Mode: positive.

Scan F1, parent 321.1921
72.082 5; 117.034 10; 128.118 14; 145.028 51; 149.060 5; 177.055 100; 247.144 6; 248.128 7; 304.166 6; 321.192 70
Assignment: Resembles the [M+H]+ spectrum of Feruloyl agmatine (COc1cc(C=CC(=O)NCCCCN=C(N)N)ccc1O, m/z 307.1765); the precursor differs by +CH2. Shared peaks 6, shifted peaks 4. Ion C16H25N4O3+, neutral C16H24N4O3. The formula is firmer than the structure. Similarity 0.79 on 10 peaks. Energy setting: 27.5.
Peak formulas, by exact mass: m/z 321.192 precursor; m/z 304.166 C16H22N3O3+; m/z 248.128 C14H18NO3+; m/z 247.144 C14H19N2O2+; m/z 177.055 C10H9O3+; m/z 149.060 C9H9O2+; m/z 145.028 C9H5O2+; m/z 128.118 C6H14N3+; m/z 117.034 C8H5O+

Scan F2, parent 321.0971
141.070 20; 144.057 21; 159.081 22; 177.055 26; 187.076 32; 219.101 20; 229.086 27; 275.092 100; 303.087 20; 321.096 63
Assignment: Unassigned. Energy setting: 27.5.

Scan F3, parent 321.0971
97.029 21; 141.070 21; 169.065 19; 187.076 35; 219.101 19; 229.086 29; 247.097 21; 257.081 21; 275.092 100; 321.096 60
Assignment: C16H17O7+; most likely C16H16O7 as [M+H]+. No structure assigned. Estimated probability 0.76. Energy setting: 27.5.
Peak formulas, by exact mass: m/z 321.096 precursor; m/z 275.092 C15H15O5+; m/z 257.081 C15H13O4+; m/z 247.097 C14H15O4+; m/z 229.086 C14H13O3+; m/z 219.101 C13H15O3+; m/z 187.076 C12H11O2+; m/z 169.065 C12H9O+; m/z 141.070 C11H9+; m/z 97.029 C5H5O2+

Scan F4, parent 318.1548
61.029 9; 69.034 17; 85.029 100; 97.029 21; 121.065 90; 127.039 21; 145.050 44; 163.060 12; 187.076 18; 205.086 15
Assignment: [M+NH4]+, C14H20O7, c1cc(CCOC2OC(CO)C(O)C(O)C2O)ccc1O, Salidroside [level 2] Could also be 2-[4-(2-hydroxyethyl)phenoxy]-6-(hydroxymethyl)oxane-3,4,5-triol (OCCc1ccc(OC2OC(CO)C(O)C(O)C2O)cc1). Class: Organic oxygen compounds > Organooxygen compounds. Energy setting: 27.5.
Peak formulas, by exact mass: m/z 205.086 C12H13O3+; m/z 187.076 C12H11O2+; m/z 163.060 C6H11O5+; m/z 145.050 C6H9O4+; m/z 127.039 C6H7O3+; m/z 121.065 C8H9O+; m/z 97.029 C5H5O2+; m/z 85.029 C4H5O2+; m/z 69.034 C4H5O+; m/z 61.029 C2H5O2+

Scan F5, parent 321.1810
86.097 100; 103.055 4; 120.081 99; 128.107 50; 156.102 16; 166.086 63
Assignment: C17H25N2O4+; most likely C17H24N2O4 as [M+H]+. No structure assigned. Likely class: Carboxylic acids and derivatives. Estimated probability 0.99. Energy setting: 27.5.
Peak formulas, by exact mass: m/z 166.086 C9H12NO2+; m/z 156.102 C8H14NO2+; m/z 128.107 C7H14NO+; m/z 120.081 C8H10N+; m/z 86.097 C5H12N+
Structure candidates for C17H24N2O4 [M+H]+, most likely first: CC(=O)NC(CC(C)C)C(=O)NC(Cc1ccccc1)C(=O)O 20%; CCC(C)C(NC(C)=O)C(=O)NC(Cc1ccccc1)C(=O)O (in silico) 16%; not listed 64%

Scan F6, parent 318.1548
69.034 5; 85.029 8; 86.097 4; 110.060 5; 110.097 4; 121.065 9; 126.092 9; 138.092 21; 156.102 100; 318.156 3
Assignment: C14H24NO7+; most likely C14H23NO7 as [M+H]+. No structure assigned. Estimated probability 0.98. Energy setting: 27.5.
Peak formulas, by exact mass: m/z 318.156 precursor; m/z 156.102 C8H14NO2+; m/z 138.092 C8H12NO+; m/z 126.092 C7H12NO+; m/z 121.065 C8H9O+; m/z 110.060 C6H8NO+; m/z 86.097 C5H12N+; m/z 85.029 C4H5O2+; m/z 69.034 C4H5O+

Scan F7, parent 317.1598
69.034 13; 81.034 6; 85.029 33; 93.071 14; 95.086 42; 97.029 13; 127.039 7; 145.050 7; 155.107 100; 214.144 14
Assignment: C15H25O7+; most likely C15H24O7 as [M+H]+. No structure assigned. Estimated probability 0.91. Energy setting: 27.5.
Peak formulas, by exact mass: m/z 155.107 C9H15O2+; m/z 145.050 C6H9O4+; m/z 127.039 C6H7O3+; m/z 97.029 C5H5O2+; m/z 95.086 C7H11+; m/z 93.071 C7H9+; m/z 85.029 C4H5O2+; m/z 81.034 C5H5O+; m/z 69.034 C4H5O+

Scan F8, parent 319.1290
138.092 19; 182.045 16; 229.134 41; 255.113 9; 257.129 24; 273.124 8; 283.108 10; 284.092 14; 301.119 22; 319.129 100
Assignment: The ion is C16H19N2O5+. Estimated probability 0.98. Energy setting: 27.5.
Peak formulas, by exact mass: m/z 319.129 precursor; m/z 301.119 C16H17N2O4+; m/z 284.092 C16H14NO4+; m/z 283.108 C16H15N2O3+; m/z 273.124 C15H17N2O3+; m/z 257.129 C15H17N2O2+; m/z 255.113 C15H15N2O2+; m/z 229.134 C14H17N2O+; m/z 182.045 C8H8NO4+; m/z 138.092 C8H12NO+

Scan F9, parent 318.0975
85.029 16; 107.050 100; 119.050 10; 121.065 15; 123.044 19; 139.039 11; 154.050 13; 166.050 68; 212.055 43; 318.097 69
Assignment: C16H16NO6+; most likely C16H15NO6 as [M+H]+. No structure assigned. Likely class: Carboxylic acids and derivatives. Estimated probability 0.88. Energy setting: 27.5.
Peak formulas, by exact mass: m/z 318.097 precursor; m/z 212.055 C9H10NO5+; m/z 166.050 C8H8NO3+; m/z 154.050 C7H8NO3+; m/z 139.039 C7H7O3+; m/z 123.044 C7H7O2+; m/z 121.065 C8H9O+; m/z 119.050 C8H7O+; m/z 107.050 C7H7O+; m/z 85.029 C4H5O2+

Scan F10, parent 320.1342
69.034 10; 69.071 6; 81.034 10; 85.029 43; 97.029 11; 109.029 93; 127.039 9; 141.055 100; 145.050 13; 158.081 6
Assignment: C13H22NO8+; most likely C13H18O8 as [M+NH4]+. No structure assigned. Likely class: Organooxygen compounds. Estimated probability 0.97. Energy setting: 27.5.
Peak formulas, by exact mass: m/z 158.081 C7H12NO3+; m/z 145.050 C6H9O4+; m/z 141.055 C7H9O3+; m/z 127.039 C6H7O3+; m/z 109.029 C6H5O2+; m/z 97.029 C5H5O2+; m/z 85.029 C4H5O2+; m/z 81.034 C5H5O+; m/z 69.071 C5H9+; m/z 69.034 C4H5O+
Structure candidates for C13H18O8 [M+NH4]+, most likely first: Methoxybenzenediol + O-Hex, COc1cc(O)ccc1OC1OC(CO)C(O)C(O)C1O 26%; COc1cc(O)cc(OC2OC(CO)C(O)C(O)C2O)c1 13%; Tachioside, COc1cc(OC2OC(CO)C(O)C(O)C2O)ccc1O 12%; COc1ccc(O)c(OC2OC(CO)C(O)C(O)C2O)c1 7%; COc1c(O)cccc1OC1OC(CO)C(O)C(O)C1O 6%; not listed 36%

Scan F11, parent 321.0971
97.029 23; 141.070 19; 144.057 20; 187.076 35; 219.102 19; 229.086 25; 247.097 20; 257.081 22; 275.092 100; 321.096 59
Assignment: C16H17O7+; most likely C16H16O7 as [M+H]+. No structure assigned. Estimated probability 0.76. Energy setting: 27.5.
Peak formulas, by exact mass: m/z 321.096 precursor; m/z 275.092 C15H15O5+; m/z 257.081 C15H13O4+; m/z 247.097 C14H15O4+; m/z 229.086 C14H13O3+; m/z 219.102 C13H15O3+; m/z 187.076 C12H11O2+; m/z 144.057 C10H8O+•; m/z 141.070 C11H9+; m/z 97.029 C5H5O2+

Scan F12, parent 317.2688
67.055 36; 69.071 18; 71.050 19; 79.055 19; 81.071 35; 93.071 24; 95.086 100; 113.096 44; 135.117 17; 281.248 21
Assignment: C18H37O4+; most likely C18H36O4 as [M+H]+. No structure assigned. Likely class: Fatty Acyls. Estimated probability 0.96. Energy setting: 27.5.
Peak formulas, by exact mass: m/z 281.248 C18H33O2+; m/z 135.117 C10H15+; m/z 113.096 C7H13O+; m/z 95.086 C7H11+; m/z 93.071 C7H9+; m/z 81.071 C6H9+; m/z 79.055 C6H7+; m/z 71.050 C4H7O+; m/z 69.071 C5H9+; m/z 67.055 C5H7+

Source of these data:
Source given for the study: Osmanthus fragrans
Mass spectrometer: Q Exactive
Project: Reference metabolome of Osmanthus fragrans, several tissues, redundant spectra removed
